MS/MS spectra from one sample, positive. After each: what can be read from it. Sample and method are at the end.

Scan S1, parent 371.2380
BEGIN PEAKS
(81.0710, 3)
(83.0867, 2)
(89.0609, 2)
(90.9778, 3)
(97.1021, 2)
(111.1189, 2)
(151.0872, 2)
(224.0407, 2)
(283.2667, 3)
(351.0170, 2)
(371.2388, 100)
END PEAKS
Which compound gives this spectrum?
C18H36NaO6+; most likely C18H36O6 as [M+Na]+. No structure assigned. This ion alone may not settle the call. Estimated probability 0.90. Eluted at 6.5 min.
Peak assignments: 81.0710 = C6H9+; 83.0867 = C6H11+; 89.0609 = C4H9O2+; 97.1021 = C7H13+; 111.1189 = C8H15+; 371.2388 = C18H36NaO6+ precursor

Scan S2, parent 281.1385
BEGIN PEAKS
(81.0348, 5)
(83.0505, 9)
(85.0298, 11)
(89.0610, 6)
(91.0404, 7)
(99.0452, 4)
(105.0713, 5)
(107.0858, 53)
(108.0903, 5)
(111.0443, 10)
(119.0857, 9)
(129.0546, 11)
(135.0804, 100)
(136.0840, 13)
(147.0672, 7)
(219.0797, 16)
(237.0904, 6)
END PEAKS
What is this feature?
Ion formula C15H21O5+; adduct and structure open. Estimated probability 0.99. Eluted at 5.3 min.
Peak assignments: 81.0348 = C5H5O+; 83.0505 = C5H7O+; 85.0298 = C4H5O2+; 89.0610 = C4H9O2+; 91.0404 = C3H7O3+; 105.0713 = C8H9+; 107.0858 = C8H11+; 111.0443 = C6H7O2+; 119.0857 = C9H11+; 129.0546 = C6H9O3+; 135.0804 = C9H11O+; 147.0672 = C6H11O4+
Ranked candidates for C15H22O6 [M+H-H2O]+: 0.09 Cc1ccc(C2OC(CO)C(O)C(C(O)CO)O2)cc1C; 0.05 Cc1ccc(C2OCC(O)C(C(O)C(O)CO)O2)c(C)c1; 0.86 not listed

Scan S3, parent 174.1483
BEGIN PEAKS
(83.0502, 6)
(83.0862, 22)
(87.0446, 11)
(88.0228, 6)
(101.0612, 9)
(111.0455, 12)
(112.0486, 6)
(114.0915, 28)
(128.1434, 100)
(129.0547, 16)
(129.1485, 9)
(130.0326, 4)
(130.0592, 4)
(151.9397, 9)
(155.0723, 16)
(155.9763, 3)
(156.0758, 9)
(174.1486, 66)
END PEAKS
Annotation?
C9H20NO2+; most likely C9H19NO2 as [M+H]+. No structure assigned. Estimated probability 0.98. Eluted at 4.8 min.
Peak assignments: 83.0502 = C5H7O+ (loss of C4H13NO); 83.0862 = C6H11+ (loss of C3H9NO2); 87.0446 = C4H7O2+ (loss of C5H13N); 101.0612 = C5H9O2+ (loss of C4H11N); 114.0915 = C6H12NO+ (loss of C3H8O); 128.1434 = C8H18N+ (loss of CH2O2); 174.1486 = C9H20NO2+ precursor
Ranked candidates for C9H19NO2 [M+H]+: 0.05 2-(dimethylamino)heptanoic acid, CCCCCC(C(=O)O)N(C)C; 0.05 2-Aminononanoic acid, CCCCCCCC(N)C(=O)O; 0.03 2-(ethylamino)heptanoic acid, CCCCCC(NCC)C(=O)O; 0.87 not listed

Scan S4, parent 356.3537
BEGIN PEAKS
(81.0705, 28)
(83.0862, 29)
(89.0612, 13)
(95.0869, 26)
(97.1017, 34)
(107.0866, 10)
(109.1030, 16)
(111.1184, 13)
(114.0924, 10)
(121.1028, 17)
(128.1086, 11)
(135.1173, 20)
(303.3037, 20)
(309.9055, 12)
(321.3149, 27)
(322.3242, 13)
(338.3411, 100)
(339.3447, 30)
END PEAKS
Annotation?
C22H46NO2+; most likely C22H45NO2 as [M+H]+. No structure assigned. Estimated probability 0.88. Eluted at 7.7 min.
Peak assignments: 81.0705 = C6H9+; 83.0862 = C6H11+; 95.0869 = C7H11+; 97.1017 = C7H13+; 107.0866 = C8H11+; 109.1030 = C8H13+; 111.1184 = C8H15+; 114.0924 = C6H12NO+; 121.1028 = C9H13+; 128.1086 = C7H14NO+; 135.1173 = C10H15+; 303.3037 = C22H39+ (loss of 2 H2O + NH3); 321.3149 = C22H41O+ (loss of H2O + NH3); 338.3411 = C22H44NO+ (loss of H2O)

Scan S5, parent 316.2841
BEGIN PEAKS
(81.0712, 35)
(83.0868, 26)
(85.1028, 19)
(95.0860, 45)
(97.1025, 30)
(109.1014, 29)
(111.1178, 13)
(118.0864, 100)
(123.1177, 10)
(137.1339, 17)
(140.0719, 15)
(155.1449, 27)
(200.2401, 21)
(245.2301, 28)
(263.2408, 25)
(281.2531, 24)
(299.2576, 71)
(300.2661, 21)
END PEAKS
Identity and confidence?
Ion formula C18H38NO3+; adduct and structure open. Estimated probability 1.00. Eluted at 7.2 min.
Peak assignments: 81.0712 = C6H9+; 83.0868 = C6H11+; 85.1028 = C6H13+; 95.0860 = C7H11+; 97.1025 = C7H13+; 109.1014 = C8H13+; 111.1178 = C8H15+; 123.1177 = C9H15+; 137.1339 = C10H17+; 155.1449 = C10H19O+; 200.2401 = C13H30N+; 245.2301 = C18H29+ (loss of H9NO3); 263.2408 = C18H31O+ (loss of 2 H2O + NH3); 299.2576 = C18H35O3+ (loss of NH3)

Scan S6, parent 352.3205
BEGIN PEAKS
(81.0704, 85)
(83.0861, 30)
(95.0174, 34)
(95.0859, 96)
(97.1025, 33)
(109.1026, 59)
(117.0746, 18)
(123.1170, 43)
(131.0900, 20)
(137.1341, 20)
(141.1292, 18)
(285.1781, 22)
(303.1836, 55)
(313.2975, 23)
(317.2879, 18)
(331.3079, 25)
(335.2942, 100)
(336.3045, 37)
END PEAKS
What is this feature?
Ion formula C22H42NO2+; adduct and structure open. Estimated probability 1.00. Eluted at 7.5 min.
Peak assignments: 81.0704 = C6H9+; 83.0861 = C6H11+; 95.0859 = C7H11+; 97.1025 = C7H13+; 109.1026 = C8H13+; 123.1170 = C9H15+; 137.1341 = C10H17+; 141.1292 = C9H17O+; 317.2879 = C22H37O+ (loss of H2O + NH3); 335.2942 = C22H39O2+ (loss of NH3)

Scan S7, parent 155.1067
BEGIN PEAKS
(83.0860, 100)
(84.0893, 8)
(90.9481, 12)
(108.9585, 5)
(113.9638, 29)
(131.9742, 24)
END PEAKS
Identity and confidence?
Ion formula C9H15O2+; adduct and structure open. Estimated probability 0.97. Eluted at 5.3 min.
Peak assignments: 83.0860 = C6H11+ (loss of C3H4O2)
Ranked candidates for C9H14O2 [M+H]+: 0.21 [(E)-hex-3-enyl] prop-2-enoate, C=CC(=O)OCCC=CCC; 0.79 not listed

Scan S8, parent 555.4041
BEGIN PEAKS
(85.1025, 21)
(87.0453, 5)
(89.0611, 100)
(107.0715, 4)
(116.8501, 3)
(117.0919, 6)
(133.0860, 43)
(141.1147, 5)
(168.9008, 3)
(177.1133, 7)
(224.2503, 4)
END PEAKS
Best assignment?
Ion formula C28H59O10+; adduct and structure open. Estimated probability 1.00. Eluted at 6.1 min.
Peak assignments: 85.1025 = C6H13+; 87.0453 = C4H7O2+; 89.0611 = C4H9O2+; 117.0919 = C6H13O2+; 133.0860 = C6H13O3+; 177.1133 = C8H17O4+

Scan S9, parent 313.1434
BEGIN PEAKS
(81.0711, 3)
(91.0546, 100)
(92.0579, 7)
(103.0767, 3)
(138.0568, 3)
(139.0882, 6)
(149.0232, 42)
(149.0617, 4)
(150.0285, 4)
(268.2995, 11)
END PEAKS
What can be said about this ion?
[M+H]+ of C19H20O4: Benzyl butyl phthalate, CCCCOC(=O)c1ccccc1C(=O)OCc1ccccc1, or an isomer much like it. Estimated probability 0.91. Eluted at 6.6 min.
Peak assignments: 91.0546 = C7H7+; 149.0232 = C8H5O3+; 149.0617 = C9H9O2+
Ranked candidates for C19H20O4 [M+H]+: 0.91 Benzyl butyl phthalate, CCCCOC(=O)c1ccccc1C(=O)OCc1ccccc1; 0.09 not listed

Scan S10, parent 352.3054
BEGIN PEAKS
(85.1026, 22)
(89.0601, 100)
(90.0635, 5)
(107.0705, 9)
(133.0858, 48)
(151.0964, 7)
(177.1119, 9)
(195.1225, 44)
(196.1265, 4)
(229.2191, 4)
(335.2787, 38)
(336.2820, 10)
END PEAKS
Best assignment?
C18H42NO5+; most likely C18H38O5 as [M+NH4]+. No structure assigned. Estimated probability 0.99. Eluted at 6.1 min.
Peak assignments: 85.1026 = C6H13+; 107.0705 = C4H11O3+; 151.0964 = C6H15O4+; 195.1225 = C8H19O5+; 335.2787 = C18H39O5+ (loss of NH3)
Ranked candidates for C18H38O5 [M+NH4]+: 0.37 2-[2-[2-(2-decoxyethoxy)ethoxy]ethoxy]ethanol, CCCCCCCCCCOCCOCCOCCOCCO; 0.05 2-[2-[2-[2-(8-methylnonoxy)ethoxy]ethoxy]ethoxy]ethanol, CC(C)CCCCCCCOCCOCCOCCOCCO; 0.58 not listed

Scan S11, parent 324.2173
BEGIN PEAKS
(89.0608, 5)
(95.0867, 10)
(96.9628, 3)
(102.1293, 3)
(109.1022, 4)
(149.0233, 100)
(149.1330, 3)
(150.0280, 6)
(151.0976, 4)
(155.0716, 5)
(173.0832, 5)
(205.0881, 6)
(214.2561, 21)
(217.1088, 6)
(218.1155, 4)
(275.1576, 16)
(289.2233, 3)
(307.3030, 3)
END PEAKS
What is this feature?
Ion formula C18H30NO4+; adduct and structure open. Class: Benzene and substituted derivatives. Estimated probability 0.97. Eluted at 6.7 min.
Peak assignments: 95.0867 = C7H11+; 149.0233 = C8H5O3+; 151.0976 = C6H15O4+; 155.0716 = C8H11O3+; 173.0832 = C8H13O4+

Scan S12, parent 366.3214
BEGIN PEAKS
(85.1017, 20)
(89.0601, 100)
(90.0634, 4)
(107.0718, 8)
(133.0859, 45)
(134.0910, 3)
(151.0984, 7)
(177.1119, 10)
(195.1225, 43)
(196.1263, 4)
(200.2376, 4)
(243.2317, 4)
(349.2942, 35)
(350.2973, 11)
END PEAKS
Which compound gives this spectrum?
C19H44NO5+; most likely C19H40O5 as [M+NH4]+. No structure assigned. Estimated probability 0.99. Eluted at 6.5 min.
Peak assignments: 85.1017 = C6H13+; 107.0718 = C4H11O3+; 151.0984 = C6H15O4+; 195.1225 = C8H19O5+; 349.2942 = C19H41O5+ (loss of NH3)
Ranked candidates for C19H40O5 [M+NH4]+: 0.49 2-[2-[2-(2-undecoxyethoxy)ethoxy]ethoxy]ethanol, CCCCCCCCCCCOCCOCCOCCOCCO; 0.51 not listed

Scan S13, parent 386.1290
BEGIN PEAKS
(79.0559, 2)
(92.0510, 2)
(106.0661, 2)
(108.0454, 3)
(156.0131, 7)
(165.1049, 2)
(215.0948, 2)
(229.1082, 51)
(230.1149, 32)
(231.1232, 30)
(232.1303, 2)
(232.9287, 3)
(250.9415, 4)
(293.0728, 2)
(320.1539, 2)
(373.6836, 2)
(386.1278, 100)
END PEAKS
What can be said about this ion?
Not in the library, but it fragments like Sulfapyrazole (Cc1cc(NS(=O)(=O)c2ccc(N)cc2)n(-c2ccccc2)n1) offset by +57.0215 = +C2H3NO. 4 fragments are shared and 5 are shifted. So [M+H]+ of C18H19N5O3S. The formula is firmer than the structure. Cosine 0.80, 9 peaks. Eluted at 5.0 min.
Peak assignments: 92.0510 = C6H6N+; 106.0661 = C7H8N+; 108.0454 = C6H6NO+; 156.0131 = C6H6NO2S+; 386.1278 = C18H20N5O3S+ precursor

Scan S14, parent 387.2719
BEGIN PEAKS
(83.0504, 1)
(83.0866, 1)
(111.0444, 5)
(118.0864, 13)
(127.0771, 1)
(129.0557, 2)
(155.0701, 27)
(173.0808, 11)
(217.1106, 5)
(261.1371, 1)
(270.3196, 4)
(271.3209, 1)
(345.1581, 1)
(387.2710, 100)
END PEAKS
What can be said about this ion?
C19H40NaO6+; most likely C19H40O6 as [M+Na]+. No structure assigned. Class: Organooxygen compounds. This ion alone may not settle the call. Estimated probability 0.93. Eluted at 5.7 min.
Peak assignments: 83.0504 = C5H7O+; 83.0866 = C6H11+; 111.0444 = C6H7O2+; 127.0771 = C7H11O2+; 129.0557 = C6H9O3+; 387.2710 = C19H40NaO6+ precursor

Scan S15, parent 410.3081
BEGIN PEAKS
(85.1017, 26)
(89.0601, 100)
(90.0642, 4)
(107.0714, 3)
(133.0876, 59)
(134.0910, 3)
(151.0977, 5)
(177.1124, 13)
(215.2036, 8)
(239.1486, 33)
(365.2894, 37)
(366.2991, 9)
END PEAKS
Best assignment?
C20H44NO7+; most likely C20H40O7 as [M+NH4]+. No structure assigned. Estimated probability 0.91. Eluted at 6.4 min.
Peak assignments: 85.1017 = C6H13+; 89.0601 = C4H9O2+; 133.0876 = C6H13O3+; 151.0977 = C6H15O4+; 177.1124 = C8H17O4+; 215.2036 = C13H27O2+; 239.1486 = C10H23O6+; 365.2894 = C19H41O6+ (loss of CH3NO)
Ranked candidates for C20H40O7 [M+NH4]+: 0.14 CCCCCCCCCOCCOCCOCCOCCOCCOC=O (in silico); 0.86 not listed

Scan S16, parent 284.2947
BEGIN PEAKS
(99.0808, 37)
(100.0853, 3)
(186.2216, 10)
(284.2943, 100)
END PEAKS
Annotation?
C18H38NO+; most likely C18H37NO as [M+H]+. No structure assigned. Estimated probability 0.93. Eluted at 4.5 min.
Peak assignments: 99.0808 = C6H11O+; 186.2216 = C12H28N+ (loss of C6H10O); 284.2943 = C18H38NO+ precursor

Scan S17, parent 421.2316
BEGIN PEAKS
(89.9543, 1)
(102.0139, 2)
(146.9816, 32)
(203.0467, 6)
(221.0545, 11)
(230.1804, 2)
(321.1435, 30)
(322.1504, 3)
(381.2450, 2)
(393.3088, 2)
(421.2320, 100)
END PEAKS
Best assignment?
C18H39NaO7P+; most likely C18H39O7P as [M+Na]+. No structure assigned. Estimated probability 0.99. Eluted at 6.4 min.
Peak assignments: 146.9816 = C2H5NaO4P+; 321.1435 = C12H27NaO6P+; 381.2450 = C18H38O6P+ (loss of HNaO); 421.2320 = C18H39NaO7P+ precursor
Ranked candidates for C18H39O7P [M+Na]+: 0.17 Tri(butoxyethyl)phosphate, CCCCOCCOP(=O)(OCCOCCCC)OCCOCCCC; 0.83 not listed

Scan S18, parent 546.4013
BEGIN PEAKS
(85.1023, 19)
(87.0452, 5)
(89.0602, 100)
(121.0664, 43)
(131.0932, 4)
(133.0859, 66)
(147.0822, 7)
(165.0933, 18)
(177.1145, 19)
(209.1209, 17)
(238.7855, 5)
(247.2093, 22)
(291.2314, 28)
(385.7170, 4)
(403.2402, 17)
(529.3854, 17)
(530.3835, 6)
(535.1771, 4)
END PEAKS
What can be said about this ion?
C29H56NO8+; most likely C29H52O8 as [M+NH4]+. No structure assigned. Estimated probability 0.99. Eluted at 6.8 min.
Peak assignments: 85.1023 = C6H13+; 87.0452 = C4H7O2+; 121.0664 = C8H9O+; 147.0822 = C10H11O+; 165.0933 = C10H13O2+; 247.2093 = C17H27O+; 291.2314 = C19H31O2+
Ranked candidates for C29H52O8 [M+NH4]+: 0.49 CCCCCCCCCc1ccc(OCCOCCOCCOCCOCCOCCOCCO)cc1; 0.07 CCCCCCC(C)(C)c1ccc(OCCOCCOCCOCCOCCOCCOCCO)cc1; 0.06 CCCCCCCCCc1ccccc1OCCOCCOCCOCCOCCOCCOCCO; 0.38 not listed

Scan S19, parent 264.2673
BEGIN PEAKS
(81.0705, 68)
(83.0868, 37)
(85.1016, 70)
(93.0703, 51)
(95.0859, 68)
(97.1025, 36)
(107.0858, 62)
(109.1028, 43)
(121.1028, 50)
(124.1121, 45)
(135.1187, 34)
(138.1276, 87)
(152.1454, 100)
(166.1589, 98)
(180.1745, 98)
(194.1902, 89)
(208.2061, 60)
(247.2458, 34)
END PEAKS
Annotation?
Ion formula C18H34N+; adduct and structure open. Estimated probability 1.00. Eluted at 7.5 min.
Peak assignments: 81.0705 = C6H9+; 83.0868 = C6H11+; 85.1016 = C6H13+; 93.0703 = C7H9+; 95.0859 = C7H11+; 97.1025 = C7H13+; 107.0858 = C8H11+; 109.1028 = C8H13+; 121.1028 = C9H13+; 124.1121 = C8H14N+; 135.1187 = C10H15+; 138.1276 = C9H16N+; 152.1454 = C10H18N+; 166.1589 = C11H20N+ (loss of C7H14); 180.1745 = C12H22N+ (loss of C6H12); 194.1902 = C13H24N+ (loss of C5H10); 208.2061 = C14H26N+ (loss of C4H8); 247.2458 = C18H31+ (loss of NH3)

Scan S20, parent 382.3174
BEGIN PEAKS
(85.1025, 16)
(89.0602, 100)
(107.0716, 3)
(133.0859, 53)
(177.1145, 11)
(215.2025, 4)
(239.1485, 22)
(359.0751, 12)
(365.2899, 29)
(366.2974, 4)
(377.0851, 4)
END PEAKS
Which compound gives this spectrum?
C19H44NO6+; most likely C19H40O6 as [M+NH4]+. No structure assigned. Estimated probability 0.99. Eluted at 5.7 min.
Peak assignments: 85.1025 = C6H13+; 89.0602 = C4H9O2+; 133.0859 = C6H13O3+; 177.1145 = C8H17O4+; 239.1485 = C10H23O6+; 365.2899 = C19H41O6+ (loss of NH3)
Ranked candidates for C19H40O6 [M+NH4]+: 0.30 3,6,9,12,15-Pentaoxatetracosan-1-ol, CCCCCCCCCOCCOCCOCCOCCOCCO; 0.05 CC(C)CCCCCCOCCOCCOCCOCCOCCO; 0.03 CCCCCC(C)CCOCCOCCOCCOCCOCCO; 0.62 not listed

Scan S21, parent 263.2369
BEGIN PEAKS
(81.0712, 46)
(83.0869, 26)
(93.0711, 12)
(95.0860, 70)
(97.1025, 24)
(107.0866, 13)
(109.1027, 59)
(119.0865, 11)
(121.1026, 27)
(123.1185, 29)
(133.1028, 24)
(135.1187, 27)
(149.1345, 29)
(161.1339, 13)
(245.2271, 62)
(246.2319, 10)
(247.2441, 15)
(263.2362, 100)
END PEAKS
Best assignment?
Ion formula C18H31O+; adduct and structure open. Estimated probability 1.00. Eluted at 7.1 min.
Peak assignments: 81.0712 = C6H9+; 83.0869 = C6H11+; 93.0711 = C7H9+; 95.0860 = C7H11+; 97.1025 = C7H13+; 107.0866 = C8H11+; 109.1027 = C8H13+; 119.0865 = C9H11+; 121.1026 = C9H13+; 123.1185 = C9H15+; 133.1028 = C10H13+; 135.1187 = C10H15+; 149.1345 = C11H17+; 161.1339 = C12H17+; 245.2271 = C18H29+ (loss of H2O); 263.2362 = C18H31O+ precursor

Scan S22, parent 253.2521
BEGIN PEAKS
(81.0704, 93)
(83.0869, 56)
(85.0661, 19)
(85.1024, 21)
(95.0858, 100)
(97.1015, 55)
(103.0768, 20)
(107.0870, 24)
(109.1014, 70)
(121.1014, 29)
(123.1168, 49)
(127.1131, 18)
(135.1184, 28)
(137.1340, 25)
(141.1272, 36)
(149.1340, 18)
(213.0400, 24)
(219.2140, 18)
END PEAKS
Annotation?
Ion formula C17H33O+; adduct and structure open. This ion alone may not settle the call. Estimated probability 0.98. Eluted at 7.0 min.
Peak assignments: 81.0704 = C6H9+; 83.0869 = C6H11+; 85.0661 = C5H9O+; 85.1024 = C6H13+; 95.0858 = C7H11+; 97.1015 = C7H13+; 107.0870 = C8H11+; 109.1014 = C8H13+; 121.1014 = C9H13+; 123.1168 = C9H15+; 127.1131 = C8H15O+; 135.1184 = C10H15+; 137.1340 = C10H17+; 141.1272 = C9H17O+; 219.2140 = C16H27+ (loss of CH6O)

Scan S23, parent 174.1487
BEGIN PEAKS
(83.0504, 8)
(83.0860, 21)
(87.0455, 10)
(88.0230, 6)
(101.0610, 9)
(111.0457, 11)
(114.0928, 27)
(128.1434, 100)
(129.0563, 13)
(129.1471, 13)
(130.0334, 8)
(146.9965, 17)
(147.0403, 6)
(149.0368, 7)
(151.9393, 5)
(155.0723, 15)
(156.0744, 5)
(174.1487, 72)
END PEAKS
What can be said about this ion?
C9H20NO2+; most likely C9H19NO2 as [M+H]+. No structure assigned. Class: Carboxylic acids and derivatives. Estimated probability 0.97. Eluted at 5.2 min.
Peak assignments: 83.0504 = C5H7O+ (loss of C4H13NO); 83.0860 = C6H11+ (loss of C3H9NO2); 87.0455 = C4H7O2+ (loss of C5H13N); 101.0610 = C5H9O2+ (loss of C4H11N); 114.0928 = C6H12NO+ (loss of C3H8O); 128.1434 = C8H18N+ (loss of CH2O2); 174.1487 = C9H20NO2+ precursor
Ranked candidates for C9H19NO2 [M+H]+: 0.05 2-(dimethylamino)heptanoic acid, CCCCCC(C(=O)O)N(C)C; 0.05 2-Aminononanoic acid, CCCCCCCC(N)C(=O)O; 0.03 2-(ethylamino)heptanoic acid, CCCCCC(NCC)C(=O)O; 0.87 not listed

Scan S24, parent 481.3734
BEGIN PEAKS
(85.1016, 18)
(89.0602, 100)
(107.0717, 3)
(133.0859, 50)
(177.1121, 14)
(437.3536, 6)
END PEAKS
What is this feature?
C25H53O8+; most likely C25H52O8 as [M+H]+. No structure assigned. Estimated probability 0.93. Eluted at 6.5 min.
Peak assignments: 85.1016 = C6H13+; 89.0602 = C4H9O2+; 133.0859 = C6H13O3+; 177.1121 = C8H17O4+; 437.3536 = C23H49O7+ (loss of C2H4O)
Ranked candidates for C25H52O8 [M+H]+: 0.30 CCCCCCCCCCCOCCOCCOCCOCCOCCOCCOCCO; 0.70 not listed

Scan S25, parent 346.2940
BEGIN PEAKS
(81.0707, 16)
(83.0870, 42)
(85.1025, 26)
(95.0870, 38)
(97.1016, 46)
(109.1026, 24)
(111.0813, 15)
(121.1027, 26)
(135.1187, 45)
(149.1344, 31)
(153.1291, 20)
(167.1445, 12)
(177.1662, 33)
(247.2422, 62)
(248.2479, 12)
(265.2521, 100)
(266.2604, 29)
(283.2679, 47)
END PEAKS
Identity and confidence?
C19H40NO4+; most likely C19H36O4 as [M+NH4]+. No structure assigned. Estimated probability 0.95. Eluted at 7.7 min.
Peak assignments: 81.0707 = C6H9+; 83.0870 = C6H11+; 85.1025 = C6H13+; 95.0870 = C7H11+; 97.1016 = C7H13+; 109.1026 = C8H13+; 111.0813 = C7H11O+; 121.1027 = C9H13+; 135.1187 = C10H15+; 149.1344 = C11H17+; 153.1291 = C10H17O+; 167.1445 = C11H19O+; 177.1662 = C13H21+; 247.2422 = C18H31+ (loss of CH9NO4); 265.2521 = C18H33O+ (loss of CH7NO3)

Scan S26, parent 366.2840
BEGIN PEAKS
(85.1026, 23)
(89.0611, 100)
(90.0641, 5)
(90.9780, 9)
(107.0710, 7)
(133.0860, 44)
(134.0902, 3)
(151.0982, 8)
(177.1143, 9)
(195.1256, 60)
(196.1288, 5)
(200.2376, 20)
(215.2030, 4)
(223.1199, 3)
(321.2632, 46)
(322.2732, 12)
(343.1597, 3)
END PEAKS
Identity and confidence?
Ion formula C18H40NO6+; adduct and structure open. Estimated probability 0.97. Eluted at 6.5 min.
Peak assignments: 85.1026 = C6H13+; 89.0611 = C4H9O2+; 107.0710 = C4H11O3+; 133.0860 = C6H13O3+; 151.0982 = C6H15O4+; 177.1143 = C8H17O4+; 200.2376 = C13H30N+; 215.2030 = C13H27O2+; 321.2632 = C17H37O5+ (loss of CH3NO)

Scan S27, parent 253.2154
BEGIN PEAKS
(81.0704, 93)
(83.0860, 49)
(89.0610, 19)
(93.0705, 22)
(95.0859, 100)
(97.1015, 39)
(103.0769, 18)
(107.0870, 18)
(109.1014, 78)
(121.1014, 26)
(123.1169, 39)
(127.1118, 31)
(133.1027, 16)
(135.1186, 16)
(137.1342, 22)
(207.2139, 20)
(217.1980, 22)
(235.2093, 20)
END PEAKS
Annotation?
Ion formula C16H29O2+; adduct and structure open. Estimated probability 1.00. Eluted at 6.4 min.
Peak assignments: 81.0704 = C6H9+; 83.0860 = C6H11+; 93.0705 = C7H9+; 95.0859 = C7H11+; 97.1015 = C7H13+; 103.0769 = C5H11O2+; 107.0870 = C8H11+; 109.1014 = C8H13+; 121.1014 = C9H13+; 123.1169 = C9H15+; 127.1118 = C8H15O+; 133.1027 = C10H13+; 135.1186 = C10H15+; 137.1342 = C10H17+; 207.2139 = C15H27+ (loss of CH2O2); 217.1980 = C16H25+ (loss of 2 H2O); 235.2093 = C16H27O+ (loss of H2O)

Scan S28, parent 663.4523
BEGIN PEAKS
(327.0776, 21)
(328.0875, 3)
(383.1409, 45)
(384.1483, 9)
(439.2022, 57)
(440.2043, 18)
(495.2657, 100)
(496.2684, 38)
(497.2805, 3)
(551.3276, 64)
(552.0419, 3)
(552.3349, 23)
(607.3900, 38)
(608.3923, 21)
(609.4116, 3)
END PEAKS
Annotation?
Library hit: Tris(2,4-di-tert-butylphenyl)phosphate; C42H63O4P; [M+H]+; CC(C)(C)c1ccc(OP(=O)(Oc2ccc(C(C)(C)C)cc2C(C)(C)C)Oc2ccc(C(C)(C)C)cc2C(C)(C)C)c(C(C)(C)C)c1. Regioisomers cannot be ruled out by MS2. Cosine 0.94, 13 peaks. Eluted at 9.0 min.
Peak assignments: 327.0776 = C18H16O4P+; 383.1409 = C22H24O4P+; 439.2022 = C26H32O4P+; 495.2657 = C30H40O4P+; 551.3276 = C34H48O4P+; 607.3900 = C38H56O4P+ (loss of C4H8)

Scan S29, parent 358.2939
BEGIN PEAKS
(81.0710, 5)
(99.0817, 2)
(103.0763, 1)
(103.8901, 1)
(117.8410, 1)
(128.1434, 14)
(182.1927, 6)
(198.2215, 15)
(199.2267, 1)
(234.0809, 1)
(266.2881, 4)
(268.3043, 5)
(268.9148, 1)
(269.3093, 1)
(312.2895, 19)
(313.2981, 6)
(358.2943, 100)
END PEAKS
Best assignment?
Ion formula C20H40NO4+; adduct and structure open. Estimated probability 0.94. Eluted at 4.8 min.
Peak assignments: 81.0710 = C6H9+; 99.0817 = C6H11O+; 103.0763 = C5H11O2+; 128.1434 = C8H18N+; 182.1927 = C12H24N+; 198.2215 = C13H28N+; 266.2881 = C18H36N+ (loss of C2H4O4); 312.2895 = C19H38NO2+ (loss of CH2O2); 358.2943 = C20H40NO4+ precursor

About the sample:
Species: Homo sapiens
Instrument: Q Exactive
Study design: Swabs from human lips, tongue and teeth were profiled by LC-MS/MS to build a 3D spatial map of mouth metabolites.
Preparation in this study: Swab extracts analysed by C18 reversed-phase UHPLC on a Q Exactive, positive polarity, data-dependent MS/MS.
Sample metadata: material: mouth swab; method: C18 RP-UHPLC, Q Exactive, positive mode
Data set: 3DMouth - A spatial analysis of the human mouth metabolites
